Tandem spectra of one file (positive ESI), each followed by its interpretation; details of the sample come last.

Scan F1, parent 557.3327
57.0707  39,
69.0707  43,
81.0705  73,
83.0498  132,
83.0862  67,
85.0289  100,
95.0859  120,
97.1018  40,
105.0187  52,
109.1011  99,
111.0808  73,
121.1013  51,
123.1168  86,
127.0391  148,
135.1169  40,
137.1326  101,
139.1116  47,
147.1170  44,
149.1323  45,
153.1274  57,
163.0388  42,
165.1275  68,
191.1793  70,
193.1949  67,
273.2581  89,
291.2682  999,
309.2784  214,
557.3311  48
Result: The ion is C29H49O10+. Likely class: Prenol lipids. Estimated probability 0.99. Retention 6.1 min.
Peak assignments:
- m/z 69.0707 C5H9+
- m/z 81.0705 C6H9+
- m/z 83.0498 C5H7O+
- m/z 83.0862 C6H11+
- m/z 85.0289 C4H5O2+
- m/z 95.0859 C7H11+
- m/z 105.0187 C3H5O4+
- m/z 109.1011 C8H13+
- m/z 111.0808 C7H11O+
- m/z 121.1013 C9H13+
- m/z 123.1168 C9H15+
- m/z 127.0391 C6H7O3+
- m/z 135.1169 C10H15+
- m/z 137.1326 C10H17+
- m/z 139.1116 C9H15O+
- m/z 147.1170 C11H15+
- m/z 149.1323 C11H17+
- m/z 153.1274 C10H17O+
- m/z 165.1275 C11H17O+
- m/z 191.1793 C14H23+
- m/z 193.1949 C14H25+
- m/z 273.2581 C20H33+
- m/z 291.2682 C20H35O+
- m/z 309.2784 C20H37O2+
- m/z 557.3311 precursor

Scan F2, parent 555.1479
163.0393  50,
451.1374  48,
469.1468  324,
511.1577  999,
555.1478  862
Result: Likely formula C26H28O12 ([M+Na]+, ion C26H28NaO12+). Estimated probability 0.98. Retention 5.9 min.
Peak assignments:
- m/z 451.1374 C23H24NaO8+
- m/z 469.1468 C23H26NaO9+
- m/z 511.1577 C25H28NaO10+
- m/z 555.1478 precursor

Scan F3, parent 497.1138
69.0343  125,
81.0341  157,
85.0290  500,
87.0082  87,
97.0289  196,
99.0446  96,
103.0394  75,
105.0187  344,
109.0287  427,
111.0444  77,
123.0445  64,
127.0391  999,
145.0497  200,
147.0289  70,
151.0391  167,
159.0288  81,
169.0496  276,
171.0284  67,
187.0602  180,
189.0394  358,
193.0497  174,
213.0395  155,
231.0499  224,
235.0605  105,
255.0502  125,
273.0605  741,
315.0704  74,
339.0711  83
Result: Best ion formula, uncertain: C18H25O16+. Estimated probability 0.77. Retention 5.5 min.
Peak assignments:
- m/z 69.0343 C4H5O+
- m/z 81.0341 C5H5O+
- m/z 85.0290 C4H5O2+
- m/z 87.0082 C3H3O3+
- m/z 97.0289 C5H5O2+
- m/z 99.0446 C5H7O2+
- m/z 103.0394 C4H7O3+
- m/z 105.0187 C3H5O4+
- m/z 109.0287 C6H5O2+
- m/z 111.0444 C6H7O2+
- m/z 123.0445 C7H7O2+
- m/z 127.0391 C6H7O3+
- m/z 145.0497 C6H9O4+
- m/z 147.0289 C5H7O5+
- m/z 151.0391 C8H7O3+
- m/z 159.0288 C6H7O5+
- m/z 169.0496 C8H9O4+
- m/z 171.0284 C7H7O5+
- m/z 187.0602 C8H11O5+
- m/z 189.0394 C7H9O6+
- m/z 193.0497 C10H9O4+
- m/z 213.0395 C9H9O6+
- m/z 231.0499 C9H11O7+
- m/z 235.0605 C12H11O5+
- m/z 255.0502 C11H11O7+
- m/z 273.0605 C11H13O8+
- m/z 315.0704 C13H15O9+
- m/z 339.0711 C15H15O9+

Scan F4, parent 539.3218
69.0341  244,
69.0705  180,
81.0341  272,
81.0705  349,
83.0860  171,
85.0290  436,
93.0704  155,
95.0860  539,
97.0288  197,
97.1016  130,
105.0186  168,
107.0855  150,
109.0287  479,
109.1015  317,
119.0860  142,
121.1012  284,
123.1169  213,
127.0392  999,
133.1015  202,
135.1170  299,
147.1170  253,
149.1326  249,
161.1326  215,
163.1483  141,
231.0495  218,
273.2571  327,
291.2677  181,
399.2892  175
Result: The ion is C29H47O9+. Estimated probability 0.96. Retention 6.0 min.
Peak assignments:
- m/z 69.0341 C4H5O+
- m/z 69.0705 C5H9+
- m/z 81.0341 C5H5O+
- m/z 81.0705 C6H9+
- m/z 83.0860 C6H11+
- m/z 85.0290 C4H5O2+
- m/z 93.0704 C7H9+
- m/z 95.0860 C7H11+
- m/z 97.0288 C5H5O2+
- m/z 97.1016 C7H13+
- m/z 105.0186 C3H5O4+
- m/z 107.0855 C8H11+
- m/z 109.0287 C6H5O2+
- m/z 109.1015 C8H13+
- m/z 119.0860 C9H11+
- m/z 121.1012 C9H13+
- m/z 123.1169 C9H15+
- m/z 127.0392 C6H7O3+
- m/z 133.1015 C10H13+
- m/z 135.1170 C10H15+
- m/z 147.1170 C11H15+
- m/z 149.1326 C11H17+
- m/z 161.1326 C12H17+
- m/z 163.1483 C12H19+
- m/z 231.0495 C9H11O7+
- m/z 273.2571 C20H33+
- m/z 291.2677 C20H35O+
- m/z 399.2892 C26H39O3+

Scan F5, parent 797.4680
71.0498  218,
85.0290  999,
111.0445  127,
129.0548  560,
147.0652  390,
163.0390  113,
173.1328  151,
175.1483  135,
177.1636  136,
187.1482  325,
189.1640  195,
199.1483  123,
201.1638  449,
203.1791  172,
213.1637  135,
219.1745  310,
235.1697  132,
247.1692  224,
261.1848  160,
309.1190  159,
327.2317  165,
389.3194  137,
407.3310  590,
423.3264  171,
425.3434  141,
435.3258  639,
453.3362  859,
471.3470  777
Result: Likely formula C42H68O14 ([M+H]+, ion C42H69O14+). Likely class: Prenol lipids. Estimated probability 0.99. Retention 5.4 min.
Peak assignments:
- m/z 71.0498 C4H7O+
- m/z 85.0290 C4H5O2+
- m/z 111.0445 C6H7O2+
- m/z 129.0548 C6H9O3+
- m/z 147.0652 C6H11O4+
- m/z 173.1328 C13H17+
- m/z 175.1483 C13H19+
- m/z 177.1636 C13H21+
- m/z 187.1482 C14H19+
- m/z 189.1640 C14H21+
- m/z 199.1483 C15H19+
- m/z 201.1638 C15H21+
- m/z 203.1791 C15H23+
- m/z 213.1637 C16H21+
- m/z 219.1745 C15H23O+
- m/z 235.1697 C15H23O2+
- m/z 247.1692 C16H23O2+
- m/z 261.1848 C17H25O2+
- m/z 309.1190 C12H21O9+
- m/z 327.2317 C22H31O2+
- m/z 389.3194 C29H41+
- m/z 407.3310 C29H43O+
- m/z 423.3264 C29H43O2+
- m/z 435.3258 C30H43O2+
- m/z 453.3362 C30H45O3+
- m/z 471.3470 C30H47O4+

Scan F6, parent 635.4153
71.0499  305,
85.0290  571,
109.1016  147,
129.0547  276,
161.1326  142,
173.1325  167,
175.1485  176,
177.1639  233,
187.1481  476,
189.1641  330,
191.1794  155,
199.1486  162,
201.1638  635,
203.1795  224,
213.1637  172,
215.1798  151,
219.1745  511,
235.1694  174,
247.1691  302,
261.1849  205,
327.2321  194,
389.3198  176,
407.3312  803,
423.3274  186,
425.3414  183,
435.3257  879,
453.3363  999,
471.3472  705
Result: Likely formula C36H58O9 ([M+H]+, ion C36H59O9+). Likely class: Prenol lipids. Estimated probability 0.97. Retention 5.5 min.
Peak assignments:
- m/z 71.0499 C4H7O+
- m/z 85.0290 C4H5O2+
- m/z 109.1016 C8H13+
- m/z 129.0547 C6H9O3+
- m/z 161.1326 C12H17+
- m/z 173.1325 C13H17+
- m/z 175.1485 C13H19+
- m/z 177.1639 C13H21+
- m/z 187.1481 C14H19+
- m/z 189.1641 C14H21+
- m/z 191.1794 C14H23+
- m/z 199.1486 C15H19+
- m/z 201.1638 C15H21+
- m/z 203.1795 C15H23+
- m/z 213.1637 C16H21+
- m/z 215.1798 C16H23+
- m/z 219.1745 C15H23O+
- m/z 235.1694 C15H23O2+
- m/z 247.1691 C16H23O2+
- m/z 261.1849 C17H25O2+
- m/z 327.2321 C22H31O2+
- m/z 407.3312 C29H43O+
- m/z 423.3274 C29H43O2+
- m/z 425.3414 C29H45O2+
- m/z 453.3363 C30H45O3+
- m/z 471.3472 C30H47O4+
Structure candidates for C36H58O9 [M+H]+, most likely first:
- 11% CC1OC(OC2C(O)CC3(C)C(CCC4(C)C3CC=C3C5CC(C)(C)CCC5(C(=O)O)CCC34C)C2(C)CO)C(O)C(O)C1O (in silico)
- 89% something else

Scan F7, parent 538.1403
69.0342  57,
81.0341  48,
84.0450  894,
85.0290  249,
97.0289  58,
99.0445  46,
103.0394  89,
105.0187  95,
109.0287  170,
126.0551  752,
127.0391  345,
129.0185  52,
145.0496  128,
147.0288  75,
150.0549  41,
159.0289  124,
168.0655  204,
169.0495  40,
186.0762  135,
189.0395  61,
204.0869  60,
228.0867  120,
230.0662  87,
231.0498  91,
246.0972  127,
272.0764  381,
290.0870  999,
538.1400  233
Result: Best ion formula, uncertain: C20H28NO16+. Estimated probability 0.75. Retention 5.5 min.
Peak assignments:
- m/z 69.0342 C4H5O+
- m/z 81.0341 C5H5O+
- m/z 84.0450 C4H6NO+
- m/z 85.0290 C4H5O2+
- m/z 97.0289 C5H5O2+
- m/z 99.0445 C5H7O2+
- m/z 103.0394 C4H7O3+
- m/z 105.0187 C3H5O4+
- m/z 109.0287 C6H5O2+
- m/z 126.0551 C6H8NO2+
- m/z 127.0391 C6H7O3+
- m/z 129.0185 C5H5O4+
- m/z 145.0496 C6H9O4+
- m/z 147.0288 C5H7O5+
- m/z 150.0549 C8H8NO2+
- m/z 159.0289 C6H7O5+
- m/z 168.0655 C8H10NO3+
- m/z 186.0762 C8H12NO4+
- m/z 189.0395 C7H9O6+
- m/z 204.0869 C8H14NO5+
- m/z 228.0867 C10H14NO5+
- m/z 230.0662 C9H12NO6+
- m/z 231.0498 C9H11O7+
- m/z 246.0972 C10H16NO6+
- m/z 272.0764 C11H14NO7+
- m/z 290.0870 C11H16NO8+
- m/z 538.1400 precursor

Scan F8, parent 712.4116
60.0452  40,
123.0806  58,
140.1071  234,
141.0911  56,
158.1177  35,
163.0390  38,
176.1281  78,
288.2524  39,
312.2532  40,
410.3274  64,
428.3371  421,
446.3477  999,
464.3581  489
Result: Formula only (level 4): ion C33H62NO15+; adduct uncertain. Retention 5.6 min.
Peak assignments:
- m/z 60.0452 C2H6NO+
- m/z 123.0806 C8H11O+
- m/z 140.1071 C8H14NO+
- m/z 141.0911 C8H13O2+
- m/z 176.1281 C8H18NO3+
- m/z 312.2532 C18H34NO3+
- m/z 410.3274 C24H44NO4+
- m/z 428.3371 C24H46NO5+
- m/z 446.3477 C24H48NO6+
- m/z 464.3581 C24H50NO7+

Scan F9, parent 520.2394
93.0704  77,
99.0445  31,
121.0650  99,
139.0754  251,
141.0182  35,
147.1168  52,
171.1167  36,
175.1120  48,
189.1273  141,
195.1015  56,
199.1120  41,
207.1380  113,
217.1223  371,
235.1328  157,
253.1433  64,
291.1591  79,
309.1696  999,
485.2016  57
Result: Likely formula C23H34O12 ([M+NH4]+, ion C23H38NO12+). Estimated probability 0.93. Retention 5.6 min.
Peak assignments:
- m/z 93.0704 C7H9+
- m/z 121.0650 C8H9O+
- m/z 139.0754 C8H11O2+
- m/z 147.1168 C11H15+
- m/z 175.1120 C12H15O+
- m/z 189.1273 C13H17O+
- m/z 195.1015 C11H15O3+
- m/z 199.1120 C14H15O+
- m/z 207.1380 C13H19O2+
- m/z 217.1223 C14H17O2+
- m/z 235.1328 C14H19O3+
- m/z 253.1433 C14H21O4+
- m/z 291.1591 C17H23O4+
- m/z 309.1696 C17H25O5+
- m/z 485.2016 C23H33O11+

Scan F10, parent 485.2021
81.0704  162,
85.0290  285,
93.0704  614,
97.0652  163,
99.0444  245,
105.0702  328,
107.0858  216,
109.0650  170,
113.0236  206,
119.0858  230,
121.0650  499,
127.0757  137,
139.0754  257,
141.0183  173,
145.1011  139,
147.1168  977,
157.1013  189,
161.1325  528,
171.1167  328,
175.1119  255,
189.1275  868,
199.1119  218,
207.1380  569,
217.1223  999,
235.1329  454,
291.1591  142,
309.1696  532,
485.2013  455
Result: Best ion formula, uncertain: C23H33O11+. Estimated probability 0.65. Retention 5.6 min.
Peak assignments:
- m/z 81.0704 C6H9+
- m/z 85.0290 C4H5O2+
- m/z 93.0704 C7H9+
- m/z 97.0652 C6H9O+
- m/z 99.0444 C5H7O2+
- m/z 105.0702 C8H9+
- m/z 107.0858 C8H11+
- m/z 109.0650 C7H9O+
- m/z 113.0236 C5H5O3+
- m/z 119.0858 C9H11+
- m/z 121.0650 C8H9O+
- m/z 127.0757 C7H11O2+
- m/z 139.0754 C8H11O2+
- m/z 141.0183 C6H5O4+
- m/z 145.1011 C11H13+
- m/z 147.1168 C11H15+
- m/z 157.1013 C12H13+
- m/z 161.1325 C12H17+
- m/z 171.1167 C13H15+
- m/z 175.1119 C12H15O+
- m/z 189.1275 C13H17O+
- m/z 199.1119 C14H15O+
- m/z 207.1380 C13H19O2+
- m/z 217.1223 C14H17O2+
- m/z 235.1329 C14H19O3+
- m/z 291.1591 C17H23O4+
- m/z 309.1696 C17H25O5+
- m/z 485.2013 precursor

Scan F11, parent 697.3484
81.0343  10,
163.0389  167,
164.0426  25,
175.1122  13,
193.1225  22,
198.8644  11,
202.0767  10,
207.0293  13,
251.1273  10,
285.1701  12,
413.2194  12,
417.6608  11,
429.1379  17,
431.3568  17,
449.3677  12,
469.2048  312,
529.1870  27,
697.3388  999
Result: Not annotated. Retention 5.9 min.

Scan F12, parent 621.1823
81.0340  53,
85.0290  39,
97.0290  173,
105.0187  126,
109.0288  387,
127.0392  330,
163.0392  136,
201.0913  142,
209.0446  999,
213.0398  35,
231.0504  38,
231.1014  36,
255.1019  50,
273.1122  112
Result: Best ion formula, uncertain: C29H33O15+. Estimated probability 0.81. Retention 6.1 min.
Peak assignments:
- m/z 81.0340 C5H5O+
- m/z 97.0290 C5H5O2+
- m/z 105.0187 C3H5O4+
- m/z 109.0288 C6H5O2+
- m/z 127.0392 C6H7O3+
- m/z 201.0913 C13H13O2+
- m/z 209.0446 C10H9O5+
- m/z 255.1019 C16H15O3+
- m/z 273.1122 C16H17O4+

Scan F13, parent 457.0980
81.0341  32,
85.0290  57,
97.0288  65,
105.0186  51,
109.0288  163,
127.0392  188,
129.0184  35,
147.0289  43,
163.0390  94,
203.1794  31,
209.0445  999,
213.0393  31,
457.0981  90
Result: The ion is C19H21O13+. Estimated probability 1.00. Retention 6.1 min.
Peak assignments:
- m/z 85.0290 C4H5O2+
- m/z 97.0288 C5H5O2+
- m/z 105.0186 C3H5O4+
- m/z 109.0288 C6H5O2+
- m/z 127.0392 C6H7O3+
- m/z 147.0289 C5H7O5+
- m/z 209.0445 C10H9O5+
- m/z 457.0981 precursor

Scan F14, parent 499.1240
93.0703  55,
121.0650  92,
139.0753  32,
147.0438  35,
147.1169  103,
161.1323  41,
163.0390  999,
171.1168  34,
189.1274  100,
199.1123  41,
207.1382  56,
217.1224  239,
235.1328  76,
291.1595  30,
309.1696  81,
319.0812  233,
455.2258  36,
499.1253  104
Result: The ion is C25H23O11+. Estimated probability 1.00. Retention 5.8 min.
Peak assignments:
- m/z 93.0703 C7H9+
- m/z 121.0650 C8H9O+
- m/z 147.1169 C11H15+
- m/z 189.1274 C13H17O+
- m/z 199.1123 C14H15O+
- m/z 217.1224 C14H17O2+
- m/z 319.0812 C16H15O7+
- m/z 499.1253 precursor

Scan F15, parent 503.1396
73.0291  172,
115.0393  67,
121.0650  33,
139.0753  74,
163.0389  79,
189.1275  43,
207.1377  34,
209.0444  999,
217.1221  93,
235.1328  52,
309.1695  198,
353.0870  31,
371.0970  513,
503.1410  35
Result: The ion is C21H27O14+. Estimated probability 0.99. Retention 5.6 min.
Peak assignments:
- m/z 73.0291 C3H5O2+
- m/z 115.0393 C5H7O3+
- m/z 139.0753 C8H11O2+
- m/z 189.1275 C13H17O+
- m/z 209.0444 C10H9O5+
- m/z 217.1221 C14H17O2+
- m/z 235.1328 C14H19O3+
- m/z 309.1695 C17H25O5+
- m/z 371.0970 C16H19O10+
- m/z 503.1410 precursor

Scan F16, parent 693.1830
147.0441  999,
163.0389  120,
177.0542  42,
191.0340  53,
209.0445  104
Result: The ion is C35H33O15+. Likely class: Organooxygen compounds. Estimated probability 0.98. Retention 5.6 min.
Peak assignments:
- m/z 147.0441 C9H7O2+
- m/z 177.0542 C10H9O3+
- m/z 191.0340 C10H7O4+
- m/z 209.0445 C10H9O5+

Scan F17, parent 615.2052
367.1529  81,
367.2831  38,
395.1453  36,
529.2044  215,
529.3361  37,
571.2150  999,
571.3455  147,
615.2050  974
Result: Likely formula C29H36O13 ([M+Na]+, ion C29H36NaO13+). Estimated probability 0.94. Retention 6.2 min.
Peak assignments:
- m/z 367.1529 C20H24NaO5+
- m/z 529.2044 C26H34NaO10+
- m/z 571.2150 C28H36NaO11+
- m/z 615.2050 precursor

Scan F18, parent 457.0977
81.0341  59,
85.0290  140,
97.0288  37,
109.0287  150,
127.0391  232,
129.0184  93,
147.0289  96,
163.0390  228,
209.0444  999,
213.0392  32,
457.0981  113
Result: The ion is C19H21O13+. Estimated probability 1.00. Retention 5.7 min.
Peak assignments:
- m/z 81.0341 C5H5O+
- m/z 85.0290 C4H5O2+
- m/z 109.0287 C6H5O2+
- m/z 127.0391 C6H7O3+
- m/z 129.0184 C5H5O4+
- m/z 147.0289 C5H7O5+
- m/z 209.0444 C10H9O5+
- m/z 457.0981 precursor

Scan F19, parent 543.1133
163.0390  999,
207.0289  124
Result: The ion is C26H23O13+. Estimated probability 0.97. Retention 5.4 min.
Peak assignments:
- m/z 207.0289 C10H7O5+

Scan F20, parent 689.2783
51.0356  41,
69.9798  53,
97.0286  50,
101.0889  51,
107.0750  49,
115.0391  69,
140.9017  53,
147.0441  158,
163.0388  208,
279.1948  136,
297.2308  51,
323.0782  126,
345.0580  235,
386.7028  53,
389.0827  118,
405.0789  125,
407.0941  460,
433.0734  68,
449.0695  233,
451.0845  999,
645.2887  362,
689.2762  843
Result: Likely formula C33H46O14 ([M+Na]+, ion C33H46NaO14+). Estimated probability 0.93. Retention 5.9 min.
Peak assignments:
- m/z 97.0286 C5H5O2+
- m/z 115.0391 C5H7O3+
- m/z 147.0441 C9H7O2+
- m/z 279.1948 C17H27O3+
- m/z 345.0580 C15H14NaO8+
- m/z 405.0789 C17H18NaO10+
- m/z 407.0941 C17H20NaO10+
- m/z 433.0734 C18H18NaO11+
- m/z 449.0695 C18H18NaO12+
- m/z 451.0845 C18H20NaO12+
- m/z 645.2887 C32H46NaO12+
- m/z 689.2762 precursor

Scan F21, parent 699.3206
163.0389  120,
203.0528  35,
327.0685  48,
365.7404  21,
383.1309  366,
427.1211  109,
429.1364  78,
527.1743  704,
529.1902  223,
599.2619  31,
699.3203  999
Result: Likely formula C32H52O15 ([M+Na]+, ion C32H52NaO15+). Likely class: Saccharolipids. Estimated probability 0.98. Retention 5.8 min.
Peak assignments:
- m/z 203.0528 C6H12NaO6+
- m/z 327.0685 C12H16NaO9+
- m/z 383.1309 C16H24NaO9+
- m/z 427.1211 C17H24NaO11+
- m/z 429.1364 C17H26NaO11+
- m/z 527.1743 C22H32NaO13+
- m/z 529.1902 C22H34NaO13+
- m/z 699.3203 precursor

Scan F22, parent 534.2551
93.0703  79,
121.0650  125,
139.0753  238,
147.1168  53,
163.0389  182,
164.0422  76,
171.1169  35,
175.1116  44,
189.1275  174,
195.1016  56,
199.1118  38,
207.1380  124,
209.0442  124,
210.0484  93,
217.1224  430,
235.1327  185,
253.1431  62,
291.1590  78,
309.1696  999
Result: Likely formula C24H36O12 ([M+NH4]+, ion C24H40NO12+). Estimated probability 0.82. Retention 5.7 min.
Peak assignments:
- m/z 93.0703 C7H9+
- m/z 121.0650 C8H9O+
- m/z 139.0753 C8H11O2+
- m/z 147.1168 C11H15+
- m/z 175.1116 C12H15O+
- m/z 189.1275 C13H17O+
- m/z 195.1016 C11H15O3+
- m/z 207.1380 C13H19O2+
- m/z 209.0442 C10H9O5+
- m/z 217.1224 C14H17O2+
- m/z 235.1327 C14H19O3+
- m/z 253.1431 C14H21O4+
- m/z 291.1590 C17H23O4+
- m/z 309.1696 C17H25O5+

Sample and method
Species: Euthamia graminifolia
MS platform: Orbitrap Fusion
Study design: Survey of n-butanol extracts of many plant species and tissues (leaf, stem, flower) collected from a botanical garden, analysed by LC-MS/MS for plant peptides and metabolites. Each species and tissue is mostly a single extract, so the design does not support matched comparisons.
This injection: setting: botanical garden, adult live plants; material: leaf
Title: UM Matthaei botanical garden & Herbarium
